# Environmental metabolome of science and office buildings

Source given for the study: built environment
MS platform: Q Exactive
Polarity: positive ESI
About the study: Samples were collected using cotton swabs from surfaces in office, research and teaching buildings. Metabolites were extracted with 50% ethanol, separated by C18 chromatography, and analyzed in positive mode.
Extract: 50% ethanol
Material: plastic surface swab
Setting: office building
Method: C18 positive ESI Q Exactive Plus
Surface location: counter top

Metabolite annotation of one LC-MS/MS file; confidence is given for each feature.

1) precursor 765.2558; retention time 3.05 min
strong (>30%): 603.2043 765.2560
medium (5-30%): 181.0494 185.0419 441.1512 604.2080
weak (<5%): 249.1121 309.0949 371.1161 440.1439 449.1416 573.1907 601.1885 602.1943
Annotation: [M+Na]+ of Eleutheroside E (C34H46O18); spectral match. COc1cc(C2OCC3C(c4cc(OC)c(OC5OC(CO)C(O)C(O)C5O)c(OC)c4)OCC23)cc(OC)c1OC1OC(CO)C(O)C(O)C1O No standard was run, so an isomer is possible. Belongs to Lignan glycosides.
Peaks: 765.2560: precursor; 603.2043: C28H36NaO13+; 601.1885: C28H34NaO13+; 449.1416: C20H26NaO10+; 441.1512: C22H26NaO8+; 185.0419: C6H10NaO5+

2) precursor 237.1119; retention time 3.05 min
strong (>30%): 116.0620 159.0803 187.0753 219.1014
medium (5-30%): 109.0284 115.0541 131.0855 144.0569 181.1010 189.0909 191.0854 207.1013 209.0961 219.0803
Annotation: C13H17O4+; most likely C13H16O4 as [M+H]+. No structure assigned. Confidence 0.88.
Peaks: 219.1014: C13H15O3+; 207.1013: C12H15O3+; 189.0909: C12H13O2+; 187.0753: C12H11O2+; 159.0803: C11H11O+; 144.0569: C10H8O+•; 131.0855: C10H11+; 116.0620: C9H8+•; 115.0541: C9H7+; 109.0284: C6H5O2+

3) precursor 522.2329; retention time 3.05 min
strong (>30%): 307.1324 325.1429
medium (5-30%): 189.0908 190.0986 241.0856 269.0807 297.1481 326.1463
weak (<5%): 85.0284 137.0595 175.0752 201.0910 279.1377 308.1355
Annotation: C26H36NO10+; most likely C26H32O10 as [M+NH4]+. No structure assigned. Confidence 0.96.
Peaks: 325.1429: C20H21O4+; 297.1481: C19H21O3+; 279.1377: C19H19O2+; 269.0807: C16H13O4+; 241.0856: C15H13O3+; 189.0908: C12H13O2+; 175.0752: C11H11O2+; 85.0284: C4H5O2+

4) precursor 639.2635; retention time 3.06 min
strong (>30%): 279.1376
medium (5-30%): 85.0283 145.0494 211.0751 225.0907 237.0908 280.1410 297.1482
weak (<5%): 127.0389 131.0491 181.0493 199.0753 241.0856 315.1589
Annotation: Ion formula C31H43O14+; adduct and structure open. Confidence 0.99.
Peaks: 315.1589: C19H23O4+; 297.1482: C19H21O3+; 279.1376: C19H19O2+; 241.0856: C15H13O3+; 237.0908: C16H13O2+; 225.0907: C15H13O2+; 211.0751: C14H11O2+; 145.0494: C6H9O4+; 85.0283: C4H5O2+

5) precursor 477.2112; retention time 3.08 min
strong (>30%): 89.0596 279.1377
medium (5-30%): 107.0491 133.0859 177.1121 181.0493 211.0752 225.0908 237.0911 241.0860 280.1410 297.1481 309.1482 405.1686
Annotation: C25H33O9+; most likely C25H32O9 as [M+H]+. No structure assigned. Confidence 1.00.
Peaks: 405.1686: C25H25O5+; 309.1482: C20H21O3+; 297.1481: C19H21O3+; 279.1377: C19H19O2+; 241.0860: C15H13O3+; 237.0911: C16H13O2+; 225.0908: C15H13O2+; 211.0752: C14H11O2+; 181.0493: C9H9O4+; 177.1121: C8H17O4+; 133.0859: C6H13O3+; 107.0491: C7H7O+; 89.0596: C4H9O2+

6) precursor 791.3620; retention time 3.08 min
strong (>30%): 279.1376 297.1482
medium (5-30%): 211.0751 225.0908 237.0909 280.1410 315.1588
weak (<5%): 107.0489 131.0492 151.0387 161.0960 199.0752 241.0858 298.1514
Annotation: No annotation.

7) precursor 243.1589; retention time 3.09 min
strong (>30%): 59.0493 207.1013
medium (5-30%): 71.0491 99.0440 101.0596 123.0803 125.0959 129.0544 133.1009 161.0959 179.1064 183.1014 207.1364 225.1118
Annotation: Ion formula C13H23O4+; adduct and structure open. Confidence 0.96.
Peaks: 183.1014: C10H15O3+; 179.1064: C11H15O2+; 161.0959: C11H13O+; 133.1009: C10H13+; 129.0544: C6H9O3+; 125.0959: C8H13O+; 123.0803: C8H11O+; 101.0596: C5H9O2+; 99.0440: C5H7O2+; 71.0491: C4H7O+; 59.0493: C3H7O+

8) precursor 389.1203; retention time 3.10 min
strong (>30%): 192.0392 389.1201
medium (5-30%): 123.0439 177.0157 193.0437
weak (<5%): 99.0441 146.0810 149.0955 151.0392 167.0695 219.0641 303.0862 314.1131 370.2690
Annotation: C18H22NaO8+; most likely C18H22O8 as [M+Na]+. No structure assigned. Confidence 0.94.
Peaks: 389.1201: precursor; 303.0862: C16H15O6+; 192.0392: C8H9NaO4+•; 177.0157: C7H6NaO4+; 123.0439: C7H7O2+
Structure candidates for C18H22O8 [M+Na]+, most likely first: COc1cc(C(O)C(CO)Oc2c(OC)cc(O)cc2OC)ccc1O, p=0.14; COc1cc(C(O)COc2c(OC)cc(O)cc2OC)cc(OC)c1O (in silico), p=0.03; something else, p=0.83
